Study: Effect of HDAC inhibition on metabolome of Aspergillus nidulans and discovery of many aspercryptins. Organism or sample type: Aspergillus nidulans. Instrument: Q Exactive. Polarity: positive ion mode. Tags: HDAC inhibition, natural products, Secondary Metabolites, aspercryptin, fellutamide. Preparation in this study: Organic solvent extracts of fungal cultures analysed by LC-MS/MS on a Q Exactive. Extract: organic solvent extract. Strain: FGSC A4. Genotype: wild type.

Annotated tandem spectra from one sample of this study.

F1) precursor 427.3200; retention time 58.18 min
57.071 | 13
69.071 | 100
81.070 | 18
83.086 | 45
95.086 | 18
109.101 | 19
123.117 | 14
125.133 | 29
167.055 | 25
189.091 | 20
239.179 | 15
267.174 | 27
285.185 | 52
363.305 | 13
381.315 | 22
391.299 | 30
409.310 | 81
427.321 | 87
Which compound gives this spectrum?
The ion is C28H43O3+. Estimated probability 1.00.
Peaks: 427.321 precursor; 409.310 C28H41O2+ loss of H2O; 391.299 C28H39O+ loss of 2 H2O; 381.315 C27H41O+ loss of CH2O2; 363.305 C27H39+ loss of CH2O2 + H2O; 285.185 C19H25O2+ loss of C9H18O; 267.174 C19H23O+ loss of C9H20O2; 239.179 C18H23+ loss of C10H20O3; 189.091 C12H13O2+; 125.133 C9H17+; 123.117 C9H15+; 109.101 C8H13+; 95.086 C7H11+; 83.086 C6H11+; 81.070 C6H9+; 69.071 C5H9+; 57.071 C4H9+

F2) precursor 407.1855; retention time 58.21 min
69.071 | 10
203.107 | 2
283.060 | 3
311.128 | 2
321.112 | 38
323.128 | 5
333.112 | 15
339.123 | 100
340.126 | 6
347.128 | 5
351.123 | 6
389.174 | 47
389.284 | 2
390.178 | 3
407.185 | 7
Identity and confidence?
The ion is C25H27O5+. Estimated probability 0.99.
Peaks: 407.185 precursor; 389.174 C25H25O4+ loss of H2O; 351.123 C21H19O5+ loss of C4H8; 347.128 C22H19O4+ loss of C3H8O; 339.123 C20H19O5+ loss of C5H8; 333.112 C21H17O4+ loss of C4H10O; 323.128 C20H19O4+ loss of C5H8O; 321.112 C20H17O4+ loss of C5H10O; 69.071 C5H9+

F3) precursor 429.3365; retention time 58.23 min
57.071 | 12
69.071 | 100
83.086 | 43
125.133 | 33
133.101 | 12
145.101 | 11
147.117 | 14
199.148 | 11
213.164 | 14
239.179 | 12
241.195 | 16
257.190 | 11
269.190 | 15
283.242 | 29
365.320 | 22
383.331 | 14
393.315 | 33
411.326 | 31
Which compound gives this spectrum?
The ion is C28H45O3+. Estimated probability 1.00.
Peaks: 411.326 C28H43O2+ loss of H2O; 393.315 C28H41O+ loss of 2 H2O; 383.331 C27H43O+ loss of CH2O2; 365.320 C27H41+ loss of CH2O2 + H2O; 283.242 C21H31+ loss of C7H14O3; 269.190 C19H25O+ loss of C9H20O2; 257.190 C18H25O+ loss of C10H20O2; 241.195 C18H25+ loss of C10H20O3; 239.179 C18H23+ loss of C10H22O3; 213.164 C16H21+; 199.148 C15H19+; 147.117 C11H15+; 145.101 C11H13+; 133.101 C10H13+; 125.133 C9H17+; 83.086 C6H11+; 69.071 C5H9+; 57.071 C4H9+

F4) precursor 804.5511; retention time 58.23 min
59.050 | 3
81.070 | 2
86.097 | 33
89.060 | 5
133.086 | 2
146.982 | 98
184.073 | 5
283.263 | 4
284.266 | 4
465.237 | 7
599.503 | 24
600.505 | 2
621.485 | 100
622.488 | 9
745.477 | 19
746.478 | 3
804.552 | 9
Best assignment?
C44H80NNaO8P+; most likely C44H80NO8P as [M+Na]+. No structure assigned. Estimated probability 0.91.
Peaks: 804.552 precursor; 745.477 C41H71NaO8P+ loss of C3H9N; 146.982 C2H5NaO4P+; 86.097 C5H12N+

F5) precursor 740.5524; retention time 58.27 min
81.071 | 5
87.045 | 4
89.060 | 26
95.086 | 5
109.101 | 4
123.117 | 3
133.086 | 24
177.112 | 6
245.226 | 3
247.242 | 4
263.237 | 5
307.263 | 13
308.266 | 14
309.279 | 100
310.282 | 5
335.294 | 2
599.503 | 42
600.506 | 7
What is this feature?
C38H78NO12+; most likely C38H74O12 as [M+NH4]+. No structure assigned. Estimated probability 0.94.
Structure candidates for C38H74O12 [M+NH4]+, most likely first: CCCCCCCCC=CCCCCCCCC(=O)OCCOCCOCCOCCOCCOCCOCCOCCOCCOCCO (in silico) (22%); none of these (78%)
Peaks: 309.279 C20H37O2+; 307.263 C20H35O2+; 263.237 C18H31O+; 247.242 C18H31+; 177.112 C8H17O4+; 133.086 C6H13O3+; 95.086 C7H11+; 89.060 C4H9O2+; 81.071 C6H9+

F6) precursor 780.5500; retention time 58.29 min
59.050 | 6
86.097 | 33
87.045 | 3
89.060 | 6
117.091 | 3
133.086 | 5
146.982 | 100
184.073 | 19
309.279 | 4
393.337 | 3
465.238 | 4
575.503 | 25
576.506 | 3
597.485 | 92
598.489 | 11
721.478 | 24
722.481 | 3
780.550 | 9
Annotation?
C42H80NNaO8P+; most likely C42H80NO8P as [M+Na]+. No structure assigned. Class: Glycerophospholipids. Estimated probability 0.97.
Peaks: 780.550 precursor; 721.478 C39H71NaO8P+ loss of C3H9N; 146.982 C2H5NaO4P+; 86.097 C5H12N+; 59.050 C3H7O+

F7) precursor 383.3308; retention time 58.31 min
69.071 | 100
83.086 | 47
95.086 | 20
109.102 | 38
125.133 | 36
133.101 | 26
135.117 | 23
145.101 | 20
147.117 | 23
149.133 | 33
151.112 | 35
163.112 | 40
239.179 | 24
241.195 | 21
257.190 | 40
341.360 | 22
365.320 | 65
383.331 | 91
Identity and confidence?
The ion is C27H43O+. Estimated probability 1.00.
Peaks: 383.331 precursor; 365.320 C27H41+ loss of H2O; 257.190 C18H25O+ loss of C9H18; 241.195 C18H25+ loss of C9H18O; 239.179 C18H23+ loss of C9H20O; 163.112 C11H15O+; 151.112 C10H15O+; 149.133 C11H17+; 147.117 C11H15+; 145.101 C11H13+; 135.117 C10H15+; 133.101 C10H13+; 125.133 C9H17+; 109.102 C8H13+; 95.086 C7H11+; 83.086 C6H11+; 69.071 C5H9+

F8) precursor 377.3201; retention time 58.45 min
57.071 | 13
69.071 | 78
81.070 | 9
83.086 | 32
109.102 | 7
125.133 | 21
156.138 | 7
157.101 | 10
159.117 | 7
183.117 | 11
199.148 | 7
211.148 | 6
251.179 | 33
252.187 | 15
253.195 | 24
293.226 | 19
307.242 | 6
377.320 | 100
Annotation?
The ion is C28H41+. Estimated probability 1.00.
Peaks: 377.320 precursor; 307.242 C23H31+ loss of C5H10; 293.226 C22H29+ loss of C6H12; 253.195 C19H25+ loss of C9H16; 252.187 C19H24+•; 251.179 C19H23+ loss of C9H18; 211.148 C16H19+ loss of C12H22; 199.148 C15H19+ loss of C13H22; 183.117 C14H15+ loss of C14H26; 159.117 C12H15+; 157.101 C12H13+; 125.133 C9H17+; 109.102 C8H13+; 83.086 C6H11+; 81.070 C6H9+; 69.071 C5H9+; 57.071 C4H9+

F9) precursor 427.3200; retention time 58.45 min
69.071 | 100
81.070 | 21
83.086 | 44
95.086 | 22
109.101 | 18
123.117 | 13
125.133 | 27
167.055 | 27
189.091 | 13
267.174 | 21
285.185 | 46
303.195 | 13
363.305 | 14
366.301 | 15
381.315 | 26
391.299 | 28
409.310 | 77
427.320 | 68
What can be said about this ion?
The ion is C28H43O3+. Estimated probability 1.00.
Peaks: 427.320 precursor; 409.310 C28H41O2+ loss of H2O; 391.299 C28H39O+ loss of 2 H2O; 381.315 C27H41O+ loss of CH2O2; 363.305 C27H39+ loss of CH2O2 + H2O; 303.195 C19H27O3+ loss of C9H16; 285.185 C19H25O2+ loss of C9H18O; 267.174 C19H23O+ loss of C9H20O2; 189.091 C12H13O2+; 125.133 C9H17+; 123.117 C9H15+; 109.101 C8H13+; 95.086 C7H11+; 83.086 C6H11+; 81.070 C6H9+; 69.071 C5H9+

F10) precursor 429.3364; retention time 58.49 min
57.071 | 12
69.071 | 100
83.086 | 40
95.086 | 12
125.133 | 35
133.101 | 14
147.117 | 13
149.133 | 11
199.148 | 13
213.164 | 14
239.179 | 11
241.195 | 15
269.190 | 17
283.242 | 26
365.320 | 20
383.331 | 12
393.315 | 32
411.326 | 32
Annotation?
The ion is C28H45O3+. Estimated probability 1.00.
Peaks: 411.326 C28H43O2+ loss of H2O; 393.315 C28H41O+ loss of 2 H2O; 383.331 C27H43O+ loss of CH2O2; 365.320 C27H41+ loss of CH2O2 + H2O; 283.242 C21H31+ loss of C7H14O3; 269.190 C19H25O+ loss of C9H20O2; 241.195 C18H25+ loss of C10H20O3; 239.179 C18H23+ loss of C10H22O3; 213.164 C16H21+; 199.148 C15H19+; 149.133 C11H17+; 147.117 C11H15+; 133.101 C10H13+; 125.133 C9H17+; 95.086 C7H11+; 83.086 C6H11+; 69.071 C5H9+; 57.071 C4H9+

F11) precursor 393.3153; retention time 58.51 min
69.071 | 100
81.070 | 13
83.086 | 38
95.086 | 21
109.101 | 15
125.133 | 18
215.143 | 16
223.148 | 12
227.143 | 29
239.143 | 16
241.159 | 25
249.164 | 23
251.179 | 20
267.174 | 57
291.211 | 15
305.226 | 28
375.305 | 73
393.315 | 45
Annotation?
The ion is C28H41O+. Estimated probability 0.96.
Peaks: 393.315 precursor; 375.305 C28H39+ loss of H2O; 305.226 C23H29+ loss of C5H12O; 291.211 C22H27+ loss of C6H14O; 267.174 C19H23O+ loss of C9H18; 251.179 C19H23+ loss of C9H18O; 249.164 C19H21+ loss of C9H20O; 241.159 C17H21O+ loss of C11H20; 239.143 C17H19O+ loss of C11H22; 227.143 C16H19O+ loss of C12H22; 223.148 C17H19+ loss of C11H22O; 215.143 C15H19O+ loss of C13H22; 125.133 C9H17+; 109.101 C8H13+; 95.086 C7H11+; 83.086 C6H11+; 81.070 C6H9+; 69.071 C5H9+

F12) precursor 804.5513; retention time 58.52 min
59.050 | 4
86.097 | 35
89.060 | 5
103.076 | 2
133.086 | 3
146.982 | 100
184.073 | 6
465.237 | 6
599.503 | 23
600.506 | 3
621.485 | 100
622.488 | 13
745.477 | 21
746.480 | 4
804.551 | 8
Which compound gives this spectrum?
C44H80NNaO8P+; most likely C44H80NO8P as [M+Na]+. No structure assigned. Estimated probability 0.91.
Peaks: 804.551 precursor; 745.477 C41H71NaO8P+ loss of C3H9N; 146.982 C2H5NaO4P+; 86.097 C5H12N+

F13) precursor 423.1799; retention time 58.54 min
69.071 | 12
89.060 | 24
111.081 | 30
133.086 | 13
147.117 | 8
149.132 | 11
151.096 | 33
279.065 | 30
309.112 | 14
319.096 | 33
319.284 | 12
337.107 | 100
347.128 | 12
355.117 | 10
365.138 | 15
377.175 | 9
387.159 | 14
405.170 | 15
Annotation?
C25H27O6+; most likely C25H26O6 as [M+H]+. No structure assigned. Estimated probability 0.97.
Structure candidates for C25H26O6 [M+H]+, most likely first: tajixanthone, C=C(C)C1COc2c(C)cc3oc4c(CC5OC5(C)C)ccc(O)c4c(=O)c3c2C1O (7%); ruguloxanthone C, C=C(C)C(O)Cc1ccc(O)c2c(=O)c3c4c(c(C)cc3oc12)OCC(C(=C)C)C4O (4%); none of these (89%)
Peaks: 405.170 C25H25O5+ loss of H2O; 387.159 C25H23O4+ loss of 2 H2O; 377.175 C24H25O4+ loss of CH2O2; 365.138 C22H21O5+ loss of C3H6O; 355.117 C20H19O6+ loss of C5H8; 347.128 C22H19O4+ loss of C3H8O2; 337.107 C20H17O5+ loss of C5H10O; 319.096 C20H15O4+ loss of C5H12O2; 309.112 C19H17O4+ loss of C6H10O2; 279.065 C17H11O4+ loss of C8H16O2; 151.096 C6H15O4+; 149.132 C11H17+; 147.117 C11H15+; 111.081 C7H11O+; 69.071 C5H9+

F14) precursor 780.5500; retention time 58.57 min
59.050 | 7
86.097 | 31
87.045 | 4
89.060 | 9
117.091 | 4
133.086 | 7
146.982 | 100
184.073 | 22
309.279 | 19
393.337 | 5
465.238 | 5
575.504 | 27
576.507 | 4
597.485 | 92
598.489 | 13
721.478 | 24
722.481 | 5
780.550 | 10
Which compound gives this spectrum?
C42H80NNaO8P+; most likely C42H80NO8P as [M+Na]+. No structure assigned. Estimated probability 0.95.
Peaks: 780.550 precursor; 721.478 C39H71NaO8P+ loss of C3H9N; 465.238 C23H39NaO6P+; 309.279 C20H37O2+; 146.982 C2H5NaO4P+; 87.045 C4H7O2+; 86.097 C5H12N+; 59.050 C3H7O+

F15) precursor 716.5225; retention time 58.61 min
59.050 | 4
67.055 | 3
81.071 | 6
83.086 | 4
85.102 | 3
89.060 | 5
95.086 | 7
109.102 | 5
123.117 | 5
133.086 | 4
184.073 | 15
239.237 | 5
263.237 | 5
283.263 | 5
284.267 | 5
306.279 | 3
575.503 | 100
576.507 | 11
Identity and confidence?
The ion is C39H75NO8P+. Estimated probability 1.00.
Peaks: 575.503 C37H67O4+ loss of C2H8NO4P; 283.263 C18H35O2+; 263.237 C18H31O+; 239.237 C16H31O+; 184.073 C5H15NO4P+; 123.117 C9H15+; 109.102 C8H13+; 95.086 C7H11+; 81.071 C6H9+; 59.050 C3H7O+

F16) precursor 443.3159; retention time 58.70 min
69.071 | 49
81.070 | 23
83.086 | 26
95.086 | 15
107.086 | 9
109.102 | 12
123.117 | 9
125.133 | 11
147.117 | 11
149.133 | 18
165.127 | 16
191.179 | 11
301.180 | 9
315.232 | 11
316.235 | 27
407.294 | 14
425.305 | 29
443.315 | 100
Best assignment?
The ion is C28H43O4+. Estimated probability 1.00.
Peaks: 443.315 precursor; 425.305 C28H41O3+ loss of H2O; 407.294 C28H39O2+ loss of 2 H2O; 315.232 C21H31O2+ loss of C7H12O2; 301.180 C19H25O3+ loss of C9H18O; 191.179 C14H23+; 165.127 C11H17O+; 149.133 C11H17+; 147.117 C11H15+; 125.133 C9H17+; 123.117 C9H15+; 109.102 C8H13+; 107.086 C8H11+; 95.086 C7H11+; 83.086 C6H11+; 81.070 C6H9+; 69.071 C5H9+

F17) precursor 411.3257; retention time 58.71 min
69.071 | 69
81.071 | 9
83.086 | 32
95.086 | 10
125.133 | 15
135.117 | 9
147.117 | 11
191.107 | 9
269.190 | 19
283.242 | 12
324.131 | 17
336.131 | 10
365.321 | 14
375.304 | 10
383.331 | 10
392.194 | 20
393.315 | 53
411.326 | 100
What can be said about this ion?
The ion is C28H43O2+. Estimated probability 0.99.
Peaks: 411.326 precursor; 393.315 C28H41O+ loss of H2O; 383.331 C27H43O+ loss of CO; 375.304 C28H39+ loss of 2 H2O; 365.321 C27H41+ loss of CH2O2; 283.242 C21H31+ loss of C7H12O2; 269.190 C19H25O+ loss of C9H18O; 191.107 C12H15O2+; 147.117 C11H15+; 135.117 C10H15+; 125.133 C9H17+; 95.086 C7H11+; 83.086 C6H11+; 81.071 C6H9+; 69.071 C5H9+

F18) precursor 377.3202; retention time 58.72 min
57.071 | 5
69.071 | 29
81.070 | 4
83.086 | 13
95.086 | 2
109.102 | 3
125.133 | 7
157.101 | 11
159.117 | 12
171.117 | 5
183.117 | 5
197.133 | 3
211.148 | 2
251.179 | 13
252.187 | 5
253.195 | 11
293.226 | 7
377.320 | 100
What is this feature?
The ion is C28H41+. Estimated probability 1.00.
Peaks: 377.320 precursor; 293.226 C22H29+ loss of C6H12; 253.195 C19H25+ loss of C9H16; 252.187 C19H24+•; 251.179 C19H23+ loss of C9H18; 211.148 C16H19+ loss of C12H22; 197.133 C15H17+ loss of C13H24; 183.117 C14H15+ loss of C14H26; 171.117 C13H15+; 159.117 C12H15+; 157.101 C12H13+; 125.133 C9H17+; 109.102 C8H13+; 95.086 C7H11+; 83.086 C6H11+; 81.070 C6H9+; 69.071 C5H9+; 57.071 C4H9+

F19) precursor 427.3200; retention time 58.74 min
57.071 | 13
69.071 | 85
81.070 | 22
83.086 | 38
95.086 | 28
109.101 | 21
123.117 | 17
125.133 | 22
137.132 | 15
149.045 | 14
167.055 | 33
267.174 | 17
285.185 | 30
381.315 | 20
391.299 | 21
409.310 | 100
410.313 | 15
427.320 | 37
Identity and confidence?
The ion is C28H43O3+. Class: Steroids and steroid derivatives. Estimated probability 1.00.
Peaks: 427.320 precursor; 409.310 C28H41O2+ loss of H2O; 391.299 C28H39O+ loss of 2 H2O; 381.315 C27H41O+ loss of CH2O2; 285.185 C19H25O2+ loss of C9H18O; 267.174 C19H23O+ loss of C9H20O2; 137.132 C10H17+; 125.133 C9H17+; 123.117 C9H15+; 109.101 C8H13+; 95.086 C7H11+; 83.086 C6H11+; 81.070 C6H9+; 69.071 C5H9+; 57.071 C4H9+

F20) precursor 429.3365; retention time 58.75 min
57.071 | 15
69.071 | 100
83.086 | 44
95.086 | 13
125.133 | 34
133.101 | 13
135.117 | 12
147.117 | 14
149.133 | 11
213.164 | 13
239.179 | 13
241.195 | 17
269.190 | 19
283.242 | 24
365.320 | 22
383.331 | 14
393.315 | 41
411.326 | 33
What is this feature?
The ion is C28H45O3+. Estimated probability 1.00.
Peaks: 411.326 C28H43O2+ loss of H2O; 393.315 C28H41O+ loss of 2 H2O; 383.331 C27H43O+ loss of CH2O2; 365.320 C27H41+ loss of CH2O2 + H2O; 283.242 C21H31+ loss of C7H14O3; 269.190 C19H25O+ loss of C9H20O2; 241.195 C18H25+ loss of C10H20O3; 239.179 C18H23+ loss of C10H22O3; 213.164 C16H21+; 149.133 C11H17+; 147.117 C11H15+; 135.117 C10H15+; 133.101 C10H13+; 125.133 C9H17+; 95.086 C7H11+; 83.086 C6H11+; 69.071 C5H9+; 57.071 C4H9+
